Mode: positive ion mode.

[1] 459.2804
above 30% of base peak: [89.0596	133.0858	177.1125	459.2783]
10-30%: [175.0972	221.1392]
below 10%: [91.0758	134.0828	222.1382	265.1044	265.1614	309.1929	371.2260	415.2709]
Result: The ion is C20H43O11+. Retention time: 153 s.
Annotated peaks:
- 459.2783 C20H43O11+ precursor
- 371.2260 C16H35O9+ loss of C4H8O2
- 221.1392 C10H21O5+
- 177.1125 C8H17O4+
- 175.0972 C8H15O4+
- 133.0858 C6H13O3+
- 91.0758 C4H11O2+
- 89.0596 C4H9O2+

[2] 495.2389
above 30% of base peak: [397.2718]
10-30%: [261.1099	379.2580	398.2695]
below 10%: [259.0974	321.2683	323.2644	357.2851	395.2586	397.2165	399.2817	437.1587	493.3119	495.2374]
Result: The ion is C24H40NaO7S+. Likely class: Steroids and steroid derivatives. Retention time: 254 s.
Annotated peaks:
- 495.2374 C24H40NaO7S+ precursor
- 437.1587 C20H30NaO7S+ loss of C4H10
- 397.2718 C24H38NaO3+ loss of H2O4S
- 261.1099 C13H18NaO4+

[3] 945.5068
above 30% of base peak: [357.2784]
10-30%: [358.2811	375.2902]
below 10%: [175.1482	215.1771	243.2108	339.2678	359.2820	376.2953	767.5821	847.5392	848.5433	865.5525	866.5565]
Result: The ion is C48H81O14S2+. Likely class: Steroids and steroid derivatives. Retention time: 266 s.
Chance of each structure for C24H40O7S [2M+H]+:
- 13% Ursodeoxycholic acid 3-sulfate, CC(CCC(=O)O)C1CCC2C3C(O)CC4CC(OS(=O)(=O)O)CCC4(C)C3CCC12C
- 12% CC(CCC(=O)O)C1CCC2C3CCC4CC(OS(=O)(=O)O)CCC4(C)C3CC(O)C12C
- 6% deoxycholic acid 12-sulfate, CC(CCC(=O)O)C1CCC2C3CCC4CC(O)CCC4(C)C3CC(OS(=O)(=O)O)C12C
- 4% Chenodeoxycholic acid sulfate, CC(CCC(=O)O)C1CCC2C3C(OS(=O)(=O)O)CC4CC(O)CCC4(C)C3CCC12C
- 65% other
Annotated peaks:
- 865.5525 C48H81O11S+ loss of SO3
- 357.2784 C24H37O2+
- 339.2678 C24H35O+
- 243.2108 C18H27+

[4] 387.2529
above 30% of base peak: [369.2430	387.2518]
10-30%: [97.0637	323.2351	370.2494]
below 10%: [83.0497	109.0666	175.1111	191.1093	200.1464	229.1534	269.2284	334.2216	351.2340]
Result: C24H35O4+; most likely C24H34O4 as [M+H]+. No structure assigned. Likely class: Steroids and steroid derivatives. Retention time: 277 s.
Chance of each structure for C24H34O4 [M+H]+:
- 40% 3,12-Dioxochol-4-en-24-oic Acid, CC(CCC(=O)O)C1CCC2C3CCC4=CC(=O)CCC4(C)C3CC(=O)C12C
- 3% CC12CCC(=O)C=C1CCC1C2CCC2(C)C1C1CCC1C2(O)CCC(=O)O
- 57% other
Annotated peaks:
- 387.2518 C24H35O4+ precursor
- 370.2494 C24H34O3+•
- 369.2430 C24H33O3+ loss of H2O
- 323.2351 C23H31O+ loss of CH2O2 + H2O
- 175.1111 C12H15O+
- 97.0637 C6H9O+
- 83.0497 C5H7O+

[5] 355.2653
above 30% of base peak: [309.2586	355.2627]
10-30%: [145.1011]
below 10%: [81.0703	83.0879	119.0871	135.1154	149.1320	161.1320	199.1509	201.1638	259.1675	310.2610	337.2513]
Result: The ion is C24H35O2+. Likely class: Steroids and steroid derivatives. Possibly formed in the source. Retention time: 296 s.
Annotated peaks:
- 355.2627 C24H35O2+ precursor
- 337.2513 C24H33O+ loss of H2O
- 309.2586 C23H33+ loss of CH2O2
- 259.1675 C17H23O2+ loss of C7H12
- 201.1638 C15H21+
- 161.1320 C12H17+
- 149.1320 C11H17+
- 145.1011 C11H13+
- 81.0703 C6H9+

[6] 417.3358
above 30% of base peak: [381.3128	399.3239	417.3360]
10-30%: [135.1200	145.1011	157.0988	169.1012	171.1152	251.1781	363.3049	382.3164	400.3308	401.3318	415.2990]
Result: The ion is C27H45O3+. Retention time: 311 s.
Chance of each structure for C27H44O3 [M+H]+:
- 25% Calcitriol, C=C1C(=CC=C2CCCC3(C)C2CCC3C(C)CCCC(C)(C)O)CC(O)CC1O
- 18% Secalciferol, C=C1CCC(O)CC1=CC=C1CCCC2(C)C1CCC2C(C)CCC(O)C(C)(C)O
- 8% Tacalcitol, C=C1C(=CC=C2CCCC3(C)C2CCC3C(C)CCC(O)C(C)C)CC(O)CC1O
- 49% other
Annotated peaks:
- 417.3360 C27H45O3+ precursor
- 400.3308 C27H44O2+•
- 399.3239 C27H43O2+ loss of H2O
- 381.3128 C27H41O+ loss of 2 H2O
- 363.3049 C27H39+ loss of 3 H2O
- 169.1012 C13H13+
- 145.1011 C11H13+

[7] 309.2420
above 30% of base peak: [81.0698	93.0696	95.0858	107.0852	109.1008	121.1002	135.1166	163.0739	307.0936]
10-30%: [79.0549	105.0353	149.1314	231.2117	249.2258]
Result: The ion is C19H33O3+. Retention time: 342 s.
Annotated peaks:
- 231.2117 C17H27+ loss of C2H6O3
- 149.1314 C11H17+
- 135.1166 C10H15+
- 121.1002 C9H13+
- 109.1008 C8H13+
- 107.0852 C8H11+
- 95.0858 C7H11+
- 93.0696 C7H9+
- 81.0698 C6H9+
- 79.0549 C6H7+

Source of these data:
Organism or sample type: Homo sapiens
MS platform: maXis
Run details: material: feces
Data set: Danone fermentation study
Accession: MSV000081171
